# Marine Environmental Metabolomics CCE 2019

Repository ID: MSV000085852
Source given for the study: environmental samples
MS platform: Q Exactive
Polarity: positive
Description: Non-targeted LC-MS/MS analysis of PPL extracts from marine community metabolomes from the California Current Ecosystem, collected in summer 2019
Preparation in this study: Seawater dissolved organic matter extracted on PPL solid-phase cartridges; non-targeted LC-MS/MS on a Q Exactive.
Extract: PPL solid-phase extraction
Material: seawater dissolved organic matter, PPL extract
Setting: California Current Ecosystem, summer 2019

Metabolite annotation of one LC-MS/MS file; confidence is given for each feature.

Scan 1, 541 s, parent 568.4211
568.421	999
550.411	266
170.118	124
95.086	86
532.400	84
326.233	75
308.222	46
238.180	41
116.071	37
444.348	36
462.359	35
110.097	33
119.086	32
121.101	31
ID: Ion formula C32H58NO7+; adduct and structure open.
Fragment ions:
95.086 C7H11+
110.097 C7H12N+
116.071 C5H10NO2+
119.086 C9H11+
121.101 C9H13+
170.118 C9H16NO2+
238.180 C14H24NO2+
308.222 C18H30NO3+
326.233 C18H32NO4+
462.359 C28H48NO4+ loss of C4H10O3
532.400 C32H54NO5+ loss of 2 H2O
550.411 C32H56NO6+ loss of H2O
568.421 C32H58NO7+ precursor

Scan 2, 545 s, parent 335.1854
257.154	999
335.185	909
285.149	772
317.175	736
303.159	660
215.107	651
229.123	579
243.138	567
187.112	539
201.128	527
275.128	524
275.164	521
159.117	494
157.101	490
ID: Ion formula C19H27O5+; adduct and structure open.
Fragment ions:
157.101 C12H13+ loss of C7H14O5
159.117 C12H15+ loss of C7H12O5
187.112 C13H15O+ loss of C6H12O4
201.128 C14H17O+ loss of C5H10O4
215.107 C14H15O2+ loss of C5H12O3
229.123 C15H17O2+ loss of C4H10O3
243.138 C16H19O2+ loss of C3H8O3
257.154 C17H21O2+ loss of C2H6O3
275.128 C16H19O4+ loss of C3H8O
285.149 C18H21O3+ loss of CH6O2
303.159 C18H23O4+ loss of CH4O
317.175 C19H25O4+ loss of H2O
335.185 C19H27O5+ precursor

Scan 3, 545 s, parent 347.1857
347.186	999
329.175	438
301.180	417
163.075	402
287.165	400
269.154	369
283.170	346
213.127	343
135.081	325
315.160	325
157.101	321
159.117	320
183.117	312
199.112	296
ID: Ion formula C20H27O5+; adduct and structure open.
Fragment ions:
135.081 C9H11O+
157.101 C12H13+ loss of C8H14O5
159.117 C12H15+ loss of C8H12O5
163.075 C10H11O2+ loss of C10H16O3
183.117 C14H15+ loss of C6H12O5
199.112 C14H15O+ loss of C6H12O4
213.127 C15H17O+ loss of C5H10O4
269.154 C18H21O2+ loss of C2H6O3
283.170 C19H23O2+ loss of CH2O2 + H2O
287.165 C18H23O3+ loss of C2H4O2
301.180 C19H25O3+ loss of CH2O2
315.160 C19H23O4+ loss of CH4O
329.175 C20H25O4+ loss of H2O
347.186 C20H27O5+ precursor

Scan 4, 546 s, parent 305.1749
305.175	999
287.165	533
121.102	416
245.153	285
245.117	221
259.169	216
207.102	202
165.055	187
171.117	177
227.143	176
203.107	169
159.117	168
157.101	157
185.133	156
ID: Ion formula C18H25O4+; adduct and structure open.
Fragment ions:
121.102 C9H13+ loss of C9H12O4
157.101 C12H13+ loss of C6H12O4
159.117 C12H15+ loss of C6H10O4
165.055 C9H9O3+ loss of C9H16O
171.117 C13H15+ loss of C5H10O4
185.133 C14H17+ loss of C4H8O4
203.107 C13H15O2+ loss of C5H10O2
207.102 C12H15O3+ loss of C6H10O
227.143 C16H19O+ loss of C2H6O3
245.153 C16H21O2+ loss of C2H4O2
259.169 C17H23O2+ loss of CH2O2
287.165 C18H23O3+ loss of H2O
305.175 C18H25O4+ precursor

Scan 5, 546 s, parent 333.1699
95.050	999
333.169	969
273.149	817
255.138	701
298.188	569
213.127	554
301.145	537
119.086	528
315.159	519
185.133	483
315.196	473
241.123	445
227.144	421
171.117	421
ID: Ion formula C19H25O5+; adduct and structure open.
Fragment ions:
95.050 C6H7O+
119.086 C9H11+
171.117 C13H15+ loss of C6H10O5
185.133 C14H17+ loss of C5H8O5
213.127 C15H17O+ loss of C4H8O4
227.144 C16H19O+ loss of C3H6O4
241.123 C16H17O2+ loss of C3H8O3
255.138 C17H19O2+ loss of C2H6O3
273.149 C17H21O3+ loss of C2H4O2
301.145 C18H21O4+ loss of CH4O
315.159 C19H23O4+ loss of H2O
333.169 C19H25O5+ precursor
